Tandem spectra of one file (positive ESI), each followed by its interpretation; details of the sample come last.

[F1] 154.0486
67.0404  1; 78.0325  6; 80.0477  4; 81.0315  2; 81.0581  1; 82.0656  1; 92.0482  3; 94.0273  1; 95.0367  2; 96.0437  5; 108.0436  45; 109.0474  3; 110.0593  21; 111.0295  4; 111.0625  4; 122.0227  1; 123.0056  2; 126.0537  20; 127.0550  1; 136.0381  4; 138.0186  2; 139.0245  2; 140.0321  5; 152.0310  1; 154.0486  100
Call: Ion C7H8NO3+, likely [M+H]+ of C7H7NO3; structure open. Likely class: Pyridines and derivatives. tR 0.6 min.
Structure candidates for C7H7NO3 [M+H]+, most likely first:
  1-Methyl-6-oxo-1,6-dihydropyridine-3-carboxylic acid, Cn1cc(C(=O)O)ccc1=O 0.19
  none of these 0.81
Peak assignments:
  78.0325: C5H4N+ (C2H4O3 lost)
  92.0482: C6H6N+ (CH2O3 lost)
  96.0437: C5H6NO+ (C2H2O2 lost)
  108.0436: C6H6NO+ (CH2O2 lost)
  110.0593: C6H8NO+ (CO2 lost)
  126.0537: C6H8NO2+ (CO lost)
  136.0381: C7H6NO2+ (H2O lost)
  140.0321: C6H6NO3+ (CH2 lost)
  154.0486: C7H8NO3+ precursor

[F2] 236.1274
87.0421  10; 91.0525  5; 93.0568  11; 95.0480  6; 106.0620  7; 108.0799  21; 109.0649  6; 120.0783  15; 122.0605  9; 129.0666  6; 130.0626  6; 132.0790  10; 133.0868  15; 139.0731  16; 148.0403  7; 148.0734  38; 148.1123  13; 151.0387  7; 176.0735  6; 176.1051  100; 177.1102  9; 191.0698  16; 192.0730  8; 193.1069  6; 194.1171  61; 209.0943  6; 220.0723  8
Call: The ion is C13H18NO3+. tR 3.1 min.
Peak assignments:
  91.0525: C7H7+
  93.0568: C6H7N+•
  95.0480: C6H7O+
  108.0799: C7H10N+
  132.0790: C9H10N+
  139.0731: C8H11O2+ (C5H7NO lost)
  148.0734: C9H10NO+ (C4H8O2 lost)
  176.1051: C11H14NO+ (C2H4O2 lost)

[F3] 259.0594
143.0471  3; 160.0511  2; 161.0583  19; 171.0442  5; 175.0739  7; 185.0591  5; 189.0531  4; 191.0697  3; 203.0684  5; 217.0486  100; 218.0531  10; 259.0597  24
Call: The ion is C14H11O5+. tR 3.4 min.
Peak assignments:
  161.0583: C10H9O2+ (C4H2O3 lost)
  175.0739: C11H11O2+ (C3O3 lost)
  189.0531: C11H9O3+ (C3H2O2 lost)
  203.0684: C12H11O3+ (C2O2 lost)
  217.0486: C12H9O4+ (C2H2O lost)
  259.0597: C14H11O5+ precursor

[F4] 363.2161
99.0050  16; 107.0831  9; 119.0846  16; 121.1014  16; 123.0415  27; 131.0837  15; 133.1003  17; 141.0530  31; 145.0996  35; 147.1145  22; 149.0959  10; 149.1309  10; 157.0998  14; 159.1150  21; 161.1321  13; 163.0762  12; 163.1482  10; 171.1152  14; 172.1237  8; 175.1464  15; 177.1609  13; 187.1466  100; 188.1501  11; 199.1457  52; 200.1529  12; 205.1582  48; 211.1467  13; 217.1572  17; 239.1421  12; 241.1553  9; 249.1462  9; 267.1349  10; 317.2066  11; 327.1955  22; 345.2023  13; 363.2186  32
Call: Ion C21H31O5+, likely [M+H]+ of C21H30O5; structure open. Likely class: Naphthopyrans. tR 3.8 min.
Structure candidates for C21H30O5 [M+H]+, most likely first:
  CC1CC(=O)C2=C(O1)OC1(C)CCC3(O)C(C)(C)CCC(=O)C3(C)C1C2 0.30
  Talarolutin A, CC1CC(=O)C2=C(O1)OC1(C)CCC3C(C)(C)C(O)CC(=O)C3(C)C1C2 0.17
  none of these 0.53
Peak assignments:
  119.0846: C9H11+
  131.0837: C10H11+
  133.1003: C10H13+
  141.0530: C7H9O3+
  145.0996: C11H13+
  147.1145: C11H15+
  149.1309: C11H17+
  157.0998: C12H13+
  159.1150: C12H15+
  171.1152: C13H15+
  175.1464: C13H19+
  187.1466: C14H19+
  199.1457: C15H19+
  211.1467: C16H19+
  217.1572: C15H21O+
  241.1553: C17H21O+
  249.1462: C15H21O3+
  267.1349: C18H19O2+ (C3H12O3 lost)
  317.2066: C20H29O3+ (CH2O2 lost)
  345.2023: C21H29O4+ (H2O lost)

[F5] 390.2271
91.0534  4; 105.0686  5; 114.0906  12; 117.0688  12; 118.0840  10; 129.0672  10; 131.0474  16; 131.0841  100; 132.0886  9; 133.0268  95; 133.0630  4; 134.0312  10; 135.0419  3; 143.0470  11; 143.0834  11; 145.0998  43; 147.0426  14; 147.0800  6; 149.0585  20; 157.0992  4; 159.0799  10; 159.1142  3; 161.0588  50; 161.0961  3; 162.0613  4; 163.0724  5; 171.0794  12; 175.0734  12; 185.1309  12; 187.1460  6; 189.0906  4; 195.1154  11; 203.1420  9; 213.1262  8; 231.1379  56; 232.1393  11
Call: The ion is C22H32NO5+. Likely class: Naphthofurans. tR 4.1 min.
Peak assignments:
  105.0686: C8H9+
  114.0906: C6H12NO+
  117.0688: C9H9+
  131.0474: C9H7O+
  131.0841: C10H11+
  133.0268: C8H5O2+
  133.0630: C9H9O+
  143.0470: C10H7O+
  143.0834: C11H11+
  145.0998: C11H13+
  147.0426: C9H7O2+
  147.0800: C10H11O+
  149.0585: C9H9O2+
  157.0992: C12H13+
  159.0799: C11H11O+
  161.0588: C10H9O2+
  171.0794: C12H11O+
  175.0734: C11H11O2+
  185.1309: C14H17+
  187.1460: C14H19+
  195.1154: C15H15+
  203.1420: C14H19O+
  213.1262: C15H17O+

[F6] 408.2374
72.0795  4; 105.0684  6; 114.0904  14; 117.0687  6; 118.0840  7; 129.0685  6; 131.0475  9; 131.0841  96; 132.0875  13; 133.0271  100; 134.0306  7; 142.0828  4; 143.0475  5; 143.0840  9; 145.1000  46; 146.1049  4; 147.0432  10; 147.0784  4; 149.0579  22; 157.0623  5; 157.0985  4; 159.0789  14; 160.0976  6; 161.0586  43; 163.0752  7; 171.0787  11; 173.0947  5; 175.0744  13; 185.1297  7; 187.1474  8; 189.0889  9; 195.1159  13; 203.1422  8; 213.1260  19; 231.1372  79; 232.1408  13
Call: Level 2: Berkedrimane B | C22H33NO6 | [M+H]+ | C1C=C2C(=O)OCC2(O)C2(C)C(OC(=O)C(NC(C)=O)C(C)C)CCC(C)(C)C12. (Organoheterocyclic compounds / Naphthofurans). tR 4.1 min.
Peak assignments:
  72.0795: C4H10N+ valine immonium
  105.0684: C8H9+
  114.0904: C6H12NO+
  117.0687: C9H9+
  129.0685: C10H9+
  131.0475: C9H7O+
  131.0841: C10H11+
  133.0271: C8H5O2+
  143.0475: C10H7O+
  143.0840: C11H11+
  145.1000: C11H13+
  147.0432: C9H7O2+
  147.0784: C10H11O+
  149.0579: C9H9O2+
  159.0789: C11H11O+
  161.0586: C10H9O2+
  171.0787: C12H11O+
  173.0947: C12H13O+
  175.0744: C11H11O2+
  187.1474: C14H19+
  189.0889: C12H13O2+
  195.1159: C15H15+
  213.1260: C15H17O+

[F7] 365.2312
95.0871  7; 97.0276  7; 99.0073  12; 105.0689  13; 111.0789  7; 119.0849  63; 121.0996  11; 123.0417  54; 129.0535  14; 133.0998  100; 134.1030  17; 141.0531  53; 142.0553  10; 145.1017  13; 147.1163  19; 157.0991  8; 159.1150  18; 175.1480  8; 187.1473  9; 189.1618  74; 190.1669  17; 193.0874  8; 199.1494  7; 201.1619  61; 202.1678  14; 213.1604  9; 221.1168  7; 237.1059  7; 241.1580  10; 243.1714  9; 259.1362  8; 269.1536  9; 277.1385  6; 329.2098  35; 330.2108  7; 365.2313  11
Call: Ion C21H33O5+, likely [M+H]+ of C21H32O5; structure open. Likely class: Naphthopyrans. tR 4.1 min.
Structure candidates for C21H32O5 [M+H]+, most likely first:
  Talarolutin B, CC1CC(=O)C2=C(O1)OC1(C)CCC3C(C)(C)C(O)CC(O)C3(C)C1C2 0.44
  CC1CC(=O)C2=C(O1)OC1(C)C(O)CC3C(C)(C)C(O)CCC3(C)C1C2 0.20
  none of these 0.36
Peak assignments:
  97.0276: C5H5O2+
  99.0073: C4H3O3+
  105.0689: C8H9+
  111.0789: C7H11O+
  119.0849: C9H11+
  121.0996: C9H13+
  129.0535: C6H9O3+
  133.0998: C10H13+
  141.0531: C7H9O3+
  147.1163: C11H15+
  157.0991: C12H13+
  159.1150: C12H15+
  187.1473: C14H19+
  189.1618: C14H21+
  201.1619: C15H21+
  243.1714: C17H23O+
  365.2313: C21H33O5+ precursor

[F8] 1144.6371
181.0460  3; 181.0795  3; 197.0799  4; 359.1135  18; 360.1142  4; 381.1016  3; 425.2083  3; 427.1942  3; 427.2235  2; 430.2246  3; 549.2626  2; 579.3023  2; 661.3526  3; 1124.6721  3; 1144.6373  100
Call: Unassigned. tR 4.1 min.

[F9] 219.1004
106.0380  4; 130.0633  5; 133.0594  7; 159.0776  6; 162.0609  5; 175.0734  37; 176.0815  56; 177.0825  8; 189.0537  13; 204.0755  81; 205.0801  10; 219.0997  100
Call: Ion C13H15O3+, likely [M+H]+ of C13H14O3; structure open. Likely class: Benzopyrans. tR 4.2 min.
Structure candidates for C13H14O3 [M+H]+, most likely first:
  7-methoxy-2,3,6-trimethylchromone, COc1cc2oc(C)c(C)c(=O)c2cc1C 0.13
  7-methoxy-2,3,8-trimethylchromen-4-one, COc1ccc2c(=O)c(C)c(C)oc2c1C 0.08
  2-ethyl-7-methoxy-5-methylchromen-4-one, CCc1cc(=O)c2c(C)cc(OC)cc2o1 0.06
  2-ethyl-7-methoxy-8-methylchromen-4-one, CCc1cc(=O)c2ccc(OC)c(C)c2o1 0.04
  none of these 0.69
Peak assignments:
  175.0734: C11H11O2+ (C2H4O lost)
  176.0815: C11H12O2+•
  189.0537: C11H9O3+ (C2H6 lost)
  204.0755: C12H12O3+•
  219.0997: C13H15O3+ precursor

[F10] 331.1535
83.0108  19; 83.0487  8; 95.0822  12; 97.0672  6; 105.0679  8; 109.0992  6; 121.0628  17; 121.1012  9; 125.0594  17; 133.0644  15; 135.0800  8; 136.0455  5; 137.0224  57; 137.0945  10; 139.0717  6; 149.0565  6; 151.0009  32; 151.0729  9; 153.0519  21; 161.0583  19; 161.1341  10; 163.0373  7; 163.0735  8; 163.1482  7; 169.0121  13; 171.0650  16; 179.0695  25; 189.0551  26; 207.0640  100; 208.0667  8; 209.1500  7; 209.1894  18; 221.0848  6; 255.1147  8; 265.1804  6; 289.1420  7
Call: The ion is C19H23O5+. tR 4.3 min.
Peak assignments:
  83.0487: C5H7O+
  105.0679: C8H9+
  109.0992: C8H13+
  121.0628: C8H9O+
  125.0594: C7H9O2+
  133.0644: C9H9O+
  135.0800: C9H11O+
  137.0224: C7H5O3+
  137.0945: C9H13O+
  161.0583: C10H9O2+
  163.0373: C9H7O3+
  163.0735: C10H11O2+
  169.0121: C7H5O5+
  179.0695: C10H11O3+
  207.0640: C11H11O4+
  289.1420: C17H21O4+ (C2H2O lost)

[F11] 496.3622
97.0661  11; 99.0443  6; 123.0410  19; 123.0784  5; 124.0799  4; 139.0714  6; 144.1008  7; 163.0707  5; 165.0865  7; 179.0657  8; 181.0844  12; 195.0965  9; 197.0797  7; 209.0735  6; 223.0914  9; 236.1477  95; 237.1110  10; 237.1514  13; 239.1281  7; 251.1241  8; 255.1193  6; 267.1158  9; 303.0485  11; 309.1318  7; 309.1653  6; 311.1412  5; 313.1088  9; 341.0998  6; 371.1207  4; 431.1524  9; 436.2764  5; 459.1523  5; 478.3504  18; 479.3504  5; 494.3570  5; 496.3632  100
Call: lyso-DGTS or lyso-DGTA betaine lipid; LDGTS 18:3; C28H49NO6; [M+H]+. Double-bond position and branching are not determined. tR 4.9 min.
Peak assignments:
  123.0784: C8H11O+
  144.1008: C7H14NO2+
  181.0844: C10H13O3+
  197.0797: C10H13O4+
  236.1477: C10H22NO5+
  237.1110: C13H17O4+
  255.1193: C13H19O5+
  309.1653: C17H25O5+
  478.3504: C28H48NO5+ (H2O lost)
  496.3632: C28H50NO6+ precursor

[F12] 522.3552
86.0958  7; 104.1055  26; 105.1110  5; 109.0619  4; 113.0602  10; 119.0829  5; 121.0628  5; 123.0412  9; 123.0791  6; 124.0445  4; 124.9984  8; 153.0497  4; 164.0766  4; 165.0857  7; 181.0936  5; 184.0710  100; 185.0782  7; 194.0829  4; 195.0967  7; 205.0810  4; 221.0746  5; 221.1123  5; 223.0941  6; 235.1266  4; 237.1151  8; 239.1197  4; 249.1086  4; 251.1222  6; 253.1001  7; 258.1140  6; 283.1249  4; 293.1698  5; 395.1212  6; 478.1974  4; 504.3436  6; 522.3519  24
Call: Level 3: LPC 18:1 | C26H52NO7P | [M+H]+. Double-bond position and branching are not determined. tR 5.1 min.
Peak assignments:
  86.0958: C5H12N+
  104.1055: C5H14NO+
  121.0628: C8H9O+
  123.0791: C8H11O+
  124.9984: C2H6O4P+
  184.0710: C5H15NO4P+
  185.0782: C9H13O4+
  223.0941: C12H15O4+
  249.1086: C14H17O4+
  522.3519: C26H53NO7P+ precursor

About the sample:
Species: Liua muriformis
Acquired on: impact HD
Preparation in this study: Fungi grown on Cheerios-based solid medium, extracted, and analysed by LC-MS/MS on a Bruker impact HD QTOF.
This injection: material: fungal culture extract; medium: Cheerios-based medium
Study: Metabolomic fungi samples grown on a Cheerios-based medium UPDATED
